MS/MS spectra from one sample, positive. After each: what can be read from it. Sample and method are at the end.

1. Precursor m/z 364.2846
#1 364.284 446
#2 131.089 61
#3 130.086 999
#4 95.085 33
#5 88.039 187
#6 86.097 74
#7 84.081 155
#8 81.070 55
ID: Ion formula C22H38NO3+; adduct and structure open. Elutes at 9.7 min.
Annotated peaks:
  364.284: precursor
  130.086: C6H12NO2+
  88.039: C3H6NO2+
  86.097: C5H12N+
  84.081: C5H10N+
  81.070: C6H9+

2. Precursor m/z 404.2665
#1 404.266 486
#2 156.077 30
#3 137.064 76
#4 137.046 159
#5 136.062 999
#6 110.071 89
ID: C21H34N5O3+; most likely C21H33N5O3 as [M+H]+. No structure assigned. Class: Imidazopyrimidines. Elutes at 9.9 min.
Chance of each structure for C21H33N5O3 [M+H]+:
  O=C(O)CCCCCCCCCCCCCCC(=O)Nc1ncnc2nc[nH]c12 (in silico), p=20%
  other, p=80%
Annotated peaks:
  404.266: precursor
  137.046: C5H5N4O+
  136.062: C5H6N5+
  110.071: C5H8N3+

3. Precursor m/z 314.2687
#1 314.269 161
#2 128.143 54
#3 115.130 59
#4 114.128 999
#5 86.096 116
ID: Ion formula C18H36NO3+; adduct and structure open. Elutes at 9.5 min.
Chance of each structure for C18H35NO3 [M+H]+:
  CCCCCC=C(O)C[N+](CCC)(CCC)CC(C)C(=O)[O-], p=12%
  C=CCCCCC(O)C[N+](CCC)(CCC)CC(C)C(=O)[O-], p=6%
  CC=CCCCC(O)C[N+](CCC)(CCC)CC(C)C(=O)[O-], p=6%
  other, p=76%
Annotated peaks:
  314.269: precursor
  128.143: C8H18N+
  114.128: C7H16N+
  86.096: C5H12N+

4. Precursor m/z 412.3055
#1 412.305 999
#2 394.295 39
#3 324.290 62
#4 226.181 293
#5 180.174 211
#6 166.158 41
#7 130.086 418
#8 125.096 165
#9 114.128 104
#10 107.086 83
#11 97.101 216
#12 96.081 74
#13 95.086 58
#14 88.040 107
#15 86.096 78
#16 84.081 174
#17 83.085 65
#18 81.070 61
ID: Ion formula C23H42NO5+; adduct and structure open. Elutes at 9.5 min.
Annotated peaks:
  412.305: precursor
  394.295: C23H40NO4+ (loss of H2O)
  324.290: C20H38NO2+ (loss of C3H4O3)
  226.181: C13H24NO2+
  180.174: C12H22N+
  166.158: C11H20N+
  130.086: C6H12NO2+
  125.096: C8H13O+
  114.128: C7H16N+
  107.086: C8H11+
  97.101: C7H13+
  96.081: C6H10N+
  95.086: C7H11+
  88.040: C3H6NO2+
  86.096: C5H12N+
  84.081: C5H10N+
  83.085: C6H11+
  81.070: C6H9+

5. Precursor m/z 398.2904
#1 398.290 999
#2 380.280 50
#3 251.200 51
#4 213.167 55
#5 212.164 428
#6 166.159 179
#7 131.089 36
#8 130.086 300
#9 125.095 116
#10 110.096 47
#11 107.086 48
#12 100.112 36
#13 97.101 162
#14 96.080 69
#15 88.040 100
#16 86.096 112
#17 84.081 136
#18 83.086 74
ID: C22H40NO5+; most likely C22H39NO5 as [M+H]+. No structure assigned. Elutes at 8.6 min.
Annotated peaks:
  398.290: precursor
  380.280: C22H38NO4+ (loss of H2O)
  251.200: C16H27O2+
  212.164: C12H22NO2+
  166.159: C11H20N+
  130.086: C6H12NO2+
  125.095: C8H13O+
  110.096: C7H12N+
  107.086: C8H11+
  100.112: C6H14N+
  97.101: C7H13+
  96.080: C6H10N+
  88.040: C3H6NO2+
  86.096: C5H12N+
  84.081: C5H10N+
  83.086: C6H11+

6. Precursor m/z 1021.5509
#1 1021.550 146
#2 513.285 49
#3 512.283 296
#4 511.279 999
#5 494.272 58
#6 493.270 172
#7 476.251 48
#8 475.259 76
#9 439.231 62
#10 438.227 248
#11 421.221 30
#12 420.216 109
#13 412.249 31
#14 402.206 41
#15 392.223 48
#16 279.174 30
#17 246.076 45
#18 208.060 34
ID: Ion formula C58H77N4O12+; adduct and structure open. Elutes at 9.9 min.
Annotated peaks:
  1021.550: precursor
  511.279: C29H39N2O6+
  438.227: C26H32NO5+
  420.216: C26H30NO4+
  392.223: C25H30NO3+
  246.076: C13H12NO4+

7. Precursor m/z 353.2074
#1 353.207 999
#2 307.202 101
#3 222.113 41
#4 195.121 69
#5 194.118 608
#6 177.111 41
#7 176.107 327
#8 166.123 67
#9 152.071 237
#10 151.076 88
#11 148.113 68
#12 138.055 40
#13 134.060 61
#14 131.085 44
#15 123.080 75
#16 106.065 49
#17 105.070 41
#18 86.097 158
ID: C18H29N2O5+; most likely C18H28N2O5 as [M+H]+. No structure assigned. Class: Carboxylic acids and derivatives. Elutes at 8.4 min.
Annotated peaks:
  353.207: precursor
  307.202: C17H27N2O3+ (loss of CH2O2)
  222.113: C12H16NO3+
  194.118: C11H16NO2+
  176.107: C11H14NO+
  166.123: C10H16NO+
  152.071: C8H10NO2+
  151.076: C9H11O2+
  148.113: C10H14N+
  138.055: C7H8NO2+
  134.060: C8H8NO+
  131.085: C10H11+
  123.080: C8H11O+
  106.065: C7H8N+
  105.070: C8H9+
  86.097: C5H12N+

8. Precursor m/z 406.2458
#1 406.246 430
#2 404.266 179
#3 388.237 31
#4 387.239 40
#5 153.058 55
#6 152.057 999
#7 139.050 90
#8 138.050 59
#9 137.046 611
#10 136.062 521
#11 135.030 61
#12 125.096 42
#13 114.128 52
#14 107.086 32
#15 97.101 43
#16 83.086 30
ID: C20H32N5O4+; most likely C20H31N5O4 as [M+H]+. No structure assigned. Elutes at 8.7 min.
Chance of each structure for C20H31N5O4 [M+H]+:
  O=C(O)CCCCCCCCCCCCCC(=O)Nc1nc2[nH]cnc2c(=O)[nH]1 (in silico), p=22%
  other, p=78%
Annotated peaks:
  406.246: precursor
  152.057: C5H6N5O+
  137.046: C5H5N4O+
  136.062: C5H6N5+
  135.030: C5H3N4O+
  125.096: C8H13O+
  114.128: C7H16N+
  97.101: C7H13+

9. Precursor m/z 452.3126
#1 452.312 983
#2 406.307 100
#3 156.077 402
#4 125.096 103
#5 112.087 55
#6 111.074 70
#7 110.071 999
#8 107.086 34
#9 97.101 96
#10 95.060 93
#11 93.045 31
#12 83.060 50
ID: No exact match. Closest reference: FA 18:2 amide of histidine ([M+H]+ 418.3064), shifted by +34.0055 (+H2O2). (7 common, 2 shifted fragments) Formula C24H41N3O5, [M+H]+. Probably two hydroxyls across a double bond; the site is not known. Treat the relationship as a lead only. Elutes at 9.0 min.
Annotated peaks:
  452.312: precursor
  406.307: C23H40N3O3+ (loss of CH2O2)
  156.077: C6H10N3O2+
  112.087: C5H10N3+
  110.071: C5H8N3+
  95.060: C5H7N2+
  93.045: C5H5N2+
  83.060: C4H7N2+

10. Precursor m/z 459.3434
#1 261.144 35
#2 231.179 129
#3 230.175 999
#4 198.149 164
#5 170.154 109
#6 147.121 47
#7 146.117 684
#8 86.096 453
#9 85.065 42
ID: Ion formula C24H47N2O6+; adduct and structure open. Class: Carboxylic acids and derivatives. Elutes at 8.6 min.
Annotated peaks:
  230.175: C12H24NO3+
  198.149: C11H20NO2+
  170.154: C10H20NO+
  146.117: C7H16NO2+
  86.096: C5H12N+
  85.065: C5H9O+

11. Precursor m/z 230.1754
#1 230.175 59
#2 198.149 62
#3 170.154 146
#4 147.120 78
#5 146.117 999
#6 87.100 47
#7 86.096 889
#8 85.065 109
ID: C12H24NO3+; most likely C12H23NO3 as [M+H]+. No structure assigned. Class: Carboxylic acids and derivatives. Elutes at 8.6 min.
Chance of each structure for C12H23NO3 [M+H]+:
  methyl 4-methyl-2-(pentanoylamino)pentanoate, CCCCC(=O)NC(CC(C)C)C(=O)OC, p=10%
  other, p=90%
Annotated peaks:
  230.175: precursor
  198.149: C11H20NO2+ (loss of CH4O)
  170.154: C10H20NO+ (loss of C2H4O2)
  146.117: C7H16NO2+ (loss of C5H8O)
  86.096: C5H12N+
  85.065: C5H9O+

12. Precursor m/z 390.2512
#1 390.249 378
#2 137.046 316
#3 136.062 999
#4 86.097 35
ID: No confident match or formula. Elutes at 8.7 min.

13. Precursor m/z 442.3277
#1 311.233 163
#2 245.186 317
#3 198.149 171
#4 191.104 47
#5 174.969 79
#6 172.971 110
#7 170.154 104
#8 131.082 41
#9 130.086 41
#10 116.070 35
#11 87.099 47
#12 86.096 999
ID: C23H44N3O5+; most likely C23H43N3O5 as [M+H]+. No structure assigned. Elutes at 10.2 min.
Annotated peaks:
  311.233: C17H31N2O3+
  245.186: C12H25N2O3+
  198.149: C11H20NO2+
  170.154: C10H20NO+
  131.082: C5H11N2O2+
  130.086: C6H12NO2+
  86.096: C5H12N+

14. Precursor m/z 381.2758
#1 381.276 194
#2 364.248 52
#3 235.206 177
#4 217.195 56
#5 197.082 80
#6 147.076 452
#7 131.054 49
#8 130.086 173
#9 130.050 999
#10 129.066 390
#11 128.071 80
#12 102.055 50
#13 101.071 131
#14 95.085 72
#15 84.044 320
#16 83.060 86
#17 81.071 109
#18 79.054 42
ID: Ion formula C21H37N2O4+; adduct and structure open. Class: Carboxylic acids and derivatives. Elutes at 10.0 min.
Annotated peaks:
  381.276: precursor
  364.248: C21H34NO4+ (loss of NH3)
  235.206: C16H27O+
  217.195: C16H25+
  147.076: C5H11N2O3+
  130.086: C6H12NO2+
  130.050: C5H8NO3+
  129.066: C5H9N2O2+
  128.071: C6H10NO2+
  102.055: C4H8NO2+
  101.071: C4H9N2O+
  95.085: C7H11+
  84.044: C4H6NO+
  83.060: C4H7N2+
  81.071: C6H9+
  79.054: C6H7+

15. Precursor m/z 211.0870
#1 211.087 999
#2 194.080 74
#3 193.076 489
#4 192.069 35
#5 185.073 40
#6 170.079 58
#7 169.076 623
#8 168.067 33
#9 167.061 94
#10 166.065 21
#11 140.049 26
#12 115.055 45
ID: [M+H]+ of 1-acetyl beta carboline (C13H10N2O); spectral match. CC(=O)c1nccc2c1[nH]c1ccccc12. Compound class: Harmala alkaloids. Elutes at 8.8 min.
Annotated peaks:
  211.087: precursor
  193.076: C13H9N2+ (loss of H2O)
  169.076: C11H9N2+ (loss of C2H2O)
  167.061: C11H7N2+ (loss of C2H4O)
  166.065: C12H8N+ (loss of CH3NO)

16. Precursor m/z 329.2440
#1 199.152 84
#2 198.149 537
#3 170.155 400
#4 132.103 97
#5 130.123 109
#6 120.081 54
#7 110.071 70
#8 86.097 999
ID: C17H33N2O4+; most likely C17H32N2O4 as [M+H]+. No structure assigned. Class: Carboxylic acids and derivatives. Elutes at 8.9 min.
Annotated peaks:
  198.149: C11H20NO2+
  132.103: C6H14NO2+
  130.123: C7H16NO+
  120.081: C8H10N+
  86.097: C5H12N+

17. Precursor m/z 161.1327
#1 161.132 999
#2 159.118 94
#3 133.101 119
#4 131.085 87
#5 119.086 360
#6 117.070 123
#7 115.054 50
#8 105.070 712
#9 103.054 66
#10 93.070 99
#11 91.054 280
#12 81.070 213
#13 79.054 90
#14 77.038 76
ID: Ion formula C12H17+; adduct and structure open. Elutes at 8.5 min.
Chance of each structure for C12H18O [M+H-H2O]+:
  1-ethenyl-2-methyl-5-prop-1-en-2-ylcyclohex-2-en-1-ol, C=CC1(O)CC(C(=C)C)CC=C1C, p=13%
  CC1(C)C2CC=C(C3(O)CC3)C1C2, p=7%
  3-(6,6-dimethyl-2-bicyclo[3.1.1]hept-2-enyl)prop-2-en-1-ol, CC1(C)C2CC=C(C=CCO)C1C2, p=4%
  4,7-dimethyl-2,3,4,4a,5,6-hexahydronaphthalen-2-ol, CC1=CC2=CC(O)CC(C)C2CC1, p=3%
  other, p=73%
Annotated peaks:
  161.132: precursor
  133.101: C10H13+ (loss of C2H4)
  131.085: C10H11+ (loss of C2H6)
  119.086: C9H11+ (loss of C3H6)
  117.070: C9H9+ (loss of C3H8)
  105.070: C8H9+ (loss of C4H8)
  103.054: C8H7+ (loss of C4H10)
  93.070: C7H9+ (loss of C5H8)
  91.054: C7H7+ (loss of C5H10)
  81.070: C6H9+ (loss of C6H8)
  79.054: C6H7+ (loss of C6H10)
  77.038: C6H5+ (loss of C6H12)

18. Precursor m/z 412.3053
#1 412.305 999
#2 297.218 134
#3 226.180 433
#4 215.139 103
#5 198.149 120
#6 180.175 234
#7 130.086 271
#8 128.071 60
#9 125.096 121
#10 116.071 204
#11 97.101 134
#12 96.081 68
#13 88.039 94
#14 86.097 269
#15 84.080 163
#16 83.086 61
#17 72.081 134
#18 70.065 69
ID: Level 4: C23H41NO5 | [M+H]+. Elutes at 8.7 min.
Annotated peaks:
  412.305: precursor
  226.180: C13H24NO2+
  198.149: C11H20NO2+
  180.175: C12H22N+
  130.086: C6H12NO2+
  128.071: C6H10NO2+
  125.096: C8H13O+
  116.071: C5H10NO2+
  97.101: C7H13+
  96.081: C6H10N+
  88.039: C3H6NO2+
  86.097: C5H12N+
  84.080: C5H10N+
  72.081: C4H10N+
  70.065: C4H8N+

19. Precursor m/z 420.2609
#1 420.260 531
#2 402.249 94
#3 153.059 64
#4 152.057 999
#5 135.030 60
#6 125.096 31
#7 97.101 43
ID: C21H34N5O4+; most likely C21H33N5O4 as [M+H]+. No structure assigned. Class: Imidazopyrimidines. Elutes at 9.0 min.
Chance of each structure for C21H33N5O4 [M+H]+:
  O=C(O)CCCCCCCCCCCCCCC(=O)Nc1nc2[nH]cnc2c(=O)[nH]1 (in silico), p=23%
  other, p=77%
Annotated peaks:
  420.260: precursor
  402.249: C21H32N5O3+ (loss of H2O)
  152.057: C5H6N5O+
  135.030: C5H3N4O+
  97.101: C7H13+

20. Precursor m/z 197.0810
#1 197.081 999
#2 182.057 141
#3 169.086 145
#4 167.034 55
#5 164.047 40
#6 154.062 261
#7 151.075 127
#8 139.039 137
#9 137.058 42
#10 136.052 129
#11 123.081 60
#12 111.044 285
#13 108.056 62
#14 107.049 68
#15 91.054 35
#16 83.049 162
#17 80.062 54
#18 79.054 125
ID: C10H13O4+; most likely C10H12O4 as [M+H]+. No structure assigned. Elutes at 10.0 min.
Annotated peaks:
  197.081: precursor
  182.057: C9H10O4+•
  169.086: C9H13O3+ (loss of CO)
  167.034: C8H7O4+ (loss of C2H6)
  164.047: C9H8O3+•
  154.062: C8H10O3+•
  151.075: C9H11O2+ (loss of CH2O2)
  139.039: C7H7O3+ (loss of C3H6O)
  136.052: C8H8O2+•
  123.081: C8H11O+ (loss of C2H2O3)
  111.044: C6H7O2+ (loss of C4H6O2)
  108.056: C7H8O+•
  107.049: C7H7O+ (loss of C3H6O3)
  91.054: C7H7+
  83.049: C5H7O+
  79.054: C6H7+

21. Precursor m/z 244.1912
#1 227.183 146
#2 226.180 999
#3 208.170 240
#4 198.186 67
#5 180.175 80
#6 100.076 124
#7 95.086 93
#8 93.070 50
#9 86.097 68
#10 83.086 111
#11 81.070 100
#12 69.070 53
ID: C13H26NO3+; most likely C13H25NO3 as [M+H]+. No structure assigned. Class: Fatty Acyls. Elutes at 8.7 min.
Chance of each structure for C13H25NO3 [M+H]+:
  13-amino-13-oxotridecanoic acid, NC(=O)CCCCCCCCCCCC(=O)O (in silico), p=21%
  other, p=79%
Annotated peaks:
  226.180: C13H24NO2+ (loss of H2O)
  208.170: C13H22NO+ (loss of 2 H2O)
  198.186: C12H24NO+ (loss of CH2O2)
  180.175: C12H22N+ (loss of CH2O2 + H2O)
  100.076: C5H10NO+
  95.086: C7H11+
  93.070: C7H9+
  86.097: C5H12N+
  83.086: C6H11+
  81.070: C6H9+
  69.070: C5H9+

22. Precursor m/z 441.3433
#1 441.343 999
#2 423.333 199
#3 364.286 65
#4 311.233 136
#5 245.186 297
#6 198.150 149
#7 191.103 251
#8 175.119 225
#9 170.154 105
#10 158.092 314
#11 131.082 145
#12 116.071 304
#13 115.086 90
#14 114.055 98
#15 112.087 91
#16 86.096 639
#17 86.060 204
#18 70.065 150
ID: C23H45N4O4+; most likely C23H44N4O4 as [M+H]+. No structure assigned. Elutes at 10.1 min.
Chance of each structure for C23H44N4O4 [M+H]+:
  CCCCCCCCCCCCCCC(=O)CC(=O)NC(CCCNC(=N)N)C(=O)O (in silico), p=7%
  CCCCCCCCCCCCCCCC(=O)C(=O)NC(CCCNC(=N)N)C(=O)O (in silico), p=5%
  other, p=88%
Annotated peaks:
  441.343: precursor
  423.333: C23H43N4O3+ (loss of H2O)
  311.233: C17H31N2O3+
  245.186: C12H25N2O3+
  198.150: C11H20NO2+
  191.103: C7H15N2O4+
  175.119: C6H15N4O2+
  170.154: C10H20NO+
  158.092: C6H12N3O2+
  131.082: C5H11N2O2+
  116.071: C5H10NO2+
  115.086: C5H11N2O+
  114.055: C5H8NO2+
  112.087: C5H10N3+
  86.096: C5H12N+
  86.060: C4H8NO+
  70.065: C4H8N+

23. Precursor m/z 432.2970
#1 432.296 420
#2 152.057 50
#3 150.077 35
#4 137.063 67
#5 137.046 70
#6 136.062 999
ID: C23H38N5O3+; most likely C23H37N5O3 as [M+H]+. No structure assigned. Class: Imidazopyrimidines. Elutes at 10.4 min.
Chance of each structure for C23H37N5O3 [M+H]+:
  O=C(O)CCCCCCCCCCCCCCCCC(=O)Nc1ncnc2nc[nH]c12 (in silico), p=13%
  9-(6-aminopurin-9-yl)-8-oxooctadecanoic acid, CCCCCCCCCC(C(=O)CCCCCCC(=O)O)n1cnc2c(N)ncnc21, p=5%
  10-(6-aminopurin-9-yl)-8-oxooctadecanoic acid, CCCCCCCCC(CC(=O)CCCCCCC(=O)O)n1cnc2c(N)ncnc21, p=3%
  other, p=79%
Annotated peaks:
  432.296: precursor
  152.057: C5H6N5O+
  137.046: C5H5N4O+
  136.062: C5H6N5+

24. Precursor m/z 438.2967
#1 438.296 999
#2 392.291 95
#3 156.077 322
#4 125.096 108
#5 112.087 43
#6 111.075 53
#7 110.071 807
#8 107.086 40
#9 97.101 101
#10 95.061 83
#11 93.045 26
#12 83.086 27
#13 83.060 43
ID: C23H40N3O5+; most likely C23H39N3O5 as [M+H]+. No structure assigned. Class: Carboxylic acids and derivatives. Elutes at 8.4 min.
Chance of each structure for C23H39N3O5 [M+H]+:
  O=C(O)CCCCCCCCCCCCCCCC(=O)NC(Cc1cnc[nH]1)C(=O)O (in silico), p=12%
  CCCCCCCCOC(=O)CCCCCCCC(=O)NC(Cc1cnc[nH]1)C(=O)O (in silico), p=4%
  other, p=84%
Annotated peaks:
  438.296: precursor
  392.291: C22H38N3O3+ (loss of CH2O2)
  156.077: C6H10N3O2+
  125.096: C8H13O+
  112.087: C5H10N3+
  110.071: C5H8N3+
  107.086: C8H11+
  97.101: C7H13+
  95.061: C5H7N2+
  83.060: C4H7N2+

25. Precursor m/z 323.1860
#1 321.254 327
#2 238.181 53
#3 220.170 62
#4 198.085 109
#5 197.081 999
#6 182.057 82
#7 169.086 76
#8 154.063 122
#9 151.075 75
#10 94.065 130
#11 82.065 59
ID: C18H27O5+; most likely C18H26O5 as [M+H]+. No structure assigned. Elutes at 9.9 min.
Chance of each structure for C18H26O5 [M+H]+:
  COC1=C(OC)C(=O)C(CCCCCCCCC=O)=C(C)C1=O, p=33%
  COc1c(O)c(C)c(CC=C(C)CCCC(C)=O)c(O)c1OC (in silico), p=5%
  4-methyl-6-(2,3,4,5-tetramethoxy-6-methylphenyl)hex-4-enal, COc1c(C)c(CC=C(C)CCC=O)c(OC)c(OC)c1OC, p=4%
  other, p=58%
Annotated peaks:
  197.081: C10H13O4+
  169.086: C9H13O3+
  154.063: C8H10O3+•
  151.075: C9H11O2+

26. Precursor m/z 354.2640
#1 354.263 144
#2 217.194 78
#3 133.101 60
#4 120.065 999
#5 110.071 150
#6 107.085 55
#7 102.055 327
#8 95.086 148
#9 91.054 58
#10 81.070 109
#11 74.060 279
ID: Level 3: related to FA 15:1 amide of threonine, with +C (+12.0000 Da). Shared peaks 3, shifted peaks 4. That gives C20H35NO4 ([M+H]+). The scaffold is a hypothesis. Elutes at 10.5 min.
Annotated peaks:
  354.263: precursor
  133.101: C10H13+
  120.065: C4H10NO3+
  107.085: C8H11+
  102.055: C4H8NO2+
  95.086: C7H11+
  81.070: C6H9+
  74.060: C3H8NO+

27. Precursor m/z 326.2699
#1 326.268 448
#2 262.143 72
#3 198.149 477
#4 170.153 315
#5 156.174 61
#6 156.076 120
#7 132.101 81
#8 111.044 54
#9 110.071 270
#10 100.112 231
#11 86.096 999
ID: Ion formula C19H36NO3+; adduct and structure open. Class: Carboxylic acids and derivatives. Elutes at 8.8 min.
Annotated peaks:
  326.268: precursor
  198.149: C11H20NO2+
  170.153: C10H20NO+
  156.174: C10H22N+
  132.101: C6H14NO2+
  111.044: C6H7O2+
  100.112: C6H14N+
  86.096: C5H12N+

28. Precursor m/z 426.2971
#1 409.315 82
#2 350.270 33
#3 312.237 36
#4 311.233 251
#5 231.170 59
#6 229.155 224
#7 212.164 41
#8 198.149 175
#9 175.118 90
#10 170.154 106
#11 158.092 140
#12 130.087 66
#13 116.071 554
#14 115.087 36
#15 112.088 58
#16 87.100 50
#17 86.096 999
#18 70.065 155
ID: C22H40N3O5+; most likely C22H39N3O5 as [M+H]+. No structure assigned. Elutes at 9.2 min.
Annotated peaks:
  311.233: C17H31N2O3+
  231.170: C11H23N2O3+
  229.155: C11H21N2O3+
  212.164: C12H22NO2+
  198.149: C11H20NO2+
  170.154: C10H20NO+
  158.092: C6H12N3O2+
  130.087: C6H12NO2+
  116.071: C5H10NO2+
  112.088: C5H10N3+
  86.096: C5H12N+
  70.065: C4H8N+

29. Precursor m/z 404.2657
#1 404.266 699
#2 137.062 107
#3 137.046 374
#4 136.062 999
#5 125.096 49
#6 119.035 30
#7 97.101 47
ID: C21H34N5O3+; most likely C21H33N5O3 as [M+H]+. No structure assigned. Class: Imidazopyrimidines. Elutes at 9.2 min.
Chance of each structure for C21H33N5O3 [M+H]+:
  O=C(O)CCCCCCCCCCCCCCC(=O)Nc1ncnc2nc[nH]c12 (in silico), p=20%
  other, p=80%
Annotated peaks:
  404.266: precursor
  137.046: C5H5N4O+
  136.062: C5H6N5+
  125.096: C8H13O+
  97.101: C7H13+

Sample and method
Organism or sample type: Pseudoalteromonas
Acquired on: impact II
Preparation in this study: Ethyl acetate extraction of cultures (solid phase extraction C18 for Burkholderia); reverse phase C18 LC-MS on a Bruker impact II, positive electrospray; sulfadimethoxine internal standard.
Sample metadata: extract: fresh (wet) material; material: bacterial culture from coral isolate
